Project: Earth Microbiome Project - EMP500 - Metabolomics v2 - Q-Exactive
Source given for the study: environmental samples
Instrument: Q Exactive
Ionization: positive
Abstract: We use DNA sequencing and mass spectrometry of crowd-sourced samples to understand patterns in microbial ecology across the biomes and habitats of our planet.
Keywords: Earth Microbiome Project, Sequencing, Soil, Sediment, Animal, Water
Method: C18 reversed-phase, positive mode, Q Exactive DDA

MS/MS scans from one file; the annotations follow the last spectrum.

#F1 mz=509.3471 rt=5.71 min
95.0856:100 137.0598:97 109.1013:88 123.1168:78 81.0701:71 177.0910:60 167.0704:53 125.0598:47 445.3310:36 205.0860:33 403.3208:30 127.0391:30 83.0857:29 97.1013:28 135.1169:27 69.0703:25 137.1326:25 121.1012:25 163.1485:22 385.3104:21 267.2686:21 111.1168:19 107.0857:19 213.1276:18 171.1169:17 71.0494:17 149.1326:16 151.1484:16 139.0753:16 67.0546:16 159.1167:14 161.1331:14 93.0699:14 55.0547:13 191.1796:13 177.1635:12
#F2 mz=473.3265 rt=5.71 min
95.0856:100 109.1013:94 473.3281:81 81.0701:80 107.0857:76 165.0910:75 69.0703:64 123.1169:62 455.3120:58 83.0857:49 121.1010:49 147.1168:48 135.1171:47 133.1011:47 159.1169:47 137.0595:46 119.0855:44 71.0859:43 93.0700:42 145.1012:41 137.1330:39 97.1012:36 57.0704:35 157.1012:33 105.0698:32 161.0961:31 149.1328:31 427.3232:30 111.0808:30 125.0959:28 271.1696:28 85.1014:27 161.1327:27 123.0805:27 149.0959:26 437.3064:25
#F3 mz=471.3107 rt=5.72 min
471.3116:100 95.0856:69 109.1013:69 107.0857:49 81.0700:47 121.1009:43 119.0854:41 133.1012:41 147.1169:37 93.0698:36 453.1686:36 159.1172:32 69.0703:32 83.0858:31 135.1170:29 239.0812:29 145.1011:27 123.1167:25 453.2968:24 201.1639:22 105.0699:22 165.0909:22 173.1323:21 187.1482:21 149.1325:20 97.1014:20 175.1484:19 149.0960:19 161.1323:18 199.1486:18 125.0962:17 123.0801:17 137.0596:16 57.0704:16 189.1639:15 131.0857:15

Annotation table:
F1 (509.3471): Composition C29H49O7+; not identified further.
Peak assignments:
- m/z 55.0547 C4H7+
- m/z 67.0546 C5H7+
- m/z 69.0703 C5H9+
- m/z 71.0494 C4H7O+
- m/z 81.0701 C6H9+
- m/z 83.0857 C6H11+
- m/z 93.0699 C7H9+
- m/z 95.0856 C7H11+
- m/z 97.1013 C7H13+
- m/z 107.0857 C8H11+
- m/z 109.1013 C8H13+
- m/z 111.1168 C8H15+
- m/z 123.1168 C9H15+
- m/z 125.0598 C7H9O2+
- m/z 127.0391 C6H7O3+
- m/z 137.0598 C8H9O2+
- m/z 137.1326 C10H17+
- m/z 139.0753 C8H11O2+
- m/z 149.1326 C11H17+
- m/z 151.1484 C11H19+
- m/z 159.1167 C12H15+
- m/z 161.1331 C12H17+
- m/z 163.1485 C12H19+
- m/z 167.0704 C9H11O3+
- m/z 171.1169 C13H15+
- m/z 177.0910 C11H13O2+
- m/z 177.1635 C13H21+
- m/z 191.1796 C14H23+
- m/z 205.0860 C12H13O3+
- m/z 213.1276 C15H17O+
- m/z 267.2686 C18H35O+
- m/z 385.3104 C26H41O2+
- m/z 403.3208 C26H43O3+
- m/z 445.3310 C28H45O4+
F2 (473.3265): Composition C29H45O5+; not identified further.
Peak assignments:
- m/z 57.0704 C4H9+
- m/z 69.0703 C5H9+
- m/z 71.0859 C5H11+
- m/z 81.0701 C6H9+
- m/z 83.0857 C6H11+
- m/z 85.1014 C6H13+
- m/z 93.0700 C7H9+
- m/z 95.0856 C7H11+
- m/z 97.1012 C7H13+
- m/z 105.0698 C8H9+
- m/z 107.0857 C8H11+
- m/z 109.1013 C8H13+
- m/z 111.0808 C7H11O+
- m/z 119.0855 C9H11+
- m/z 123.0805 C8H11O+
- m/z 123.1169 C9H15+
- m/z 125.0959 C8H13O+
- m/z 137.0595 C8H9O2+
- m/z 137.1330 C10H17+
- m/z 149.0959 C10H13O+
- m/z 149.1328 C11H17+
- m/z 157.1012 C12H13+
- m/z 159.1169 C12H15+
- m/z 161.0961 C11H13O+
- m/z 161.1327 C12H17+
- m/z 165.0910 C10H13O2+
- m/z 271.1696 C18H23O2+
- m/z 437.3064 C29H41O3+
- m/z 473.3281 C29H45O5+ (precursor)
F3 (471.3107): Level 3: related to the [M+H]+ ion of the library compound, CC1(C(=O)O)CCC2(C)CCC3(C)C(=C2C1)CC(=O)C1C2(C)CCC(=O)C(C)(C)C2CCC13C, with +O -CH2 (+1.9793 Da). 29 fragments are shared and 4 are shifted. Ion C29H43O5+, neutral C29H42O5. The link is tentative.
Peak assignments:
- m/z 69.0703 C5H9+
- m/z 81.0700 C6H9+
- m/z 93.0698 C7H9+
- m/z 95.0856 C7H11+
- m/z 105.0699 C8H9+
- m/z 107.0857 C8H11+
- m/z 109.1013 C8H13+
- m/z 119.0854 C9H11+
- m/z 123.0801 C8H11O+
- m/z 123.1167 C9H15+
- m/z 125.0962 C8H13O+
- m/z 131.0857 C10H11+
- m/z 137.0596 C8H9O2+
- m/z 149.0960 C10H13O+
- m/z 149.1325 C11H17+
- m/z 159.1172 C12H15+
- m/z 161.1323 C12H17+
- m/z 165.0909 C10H13O2+
- m/z 173.1323 C13H17+
- m/z 175.1484 C13H19+
- m/z 187.1482 C14H19+
- m/z 189.1639 C14H21+
- m/z 199.1486 C15H19+
- m/z 471.3116 C29H43O5+ (precursor)
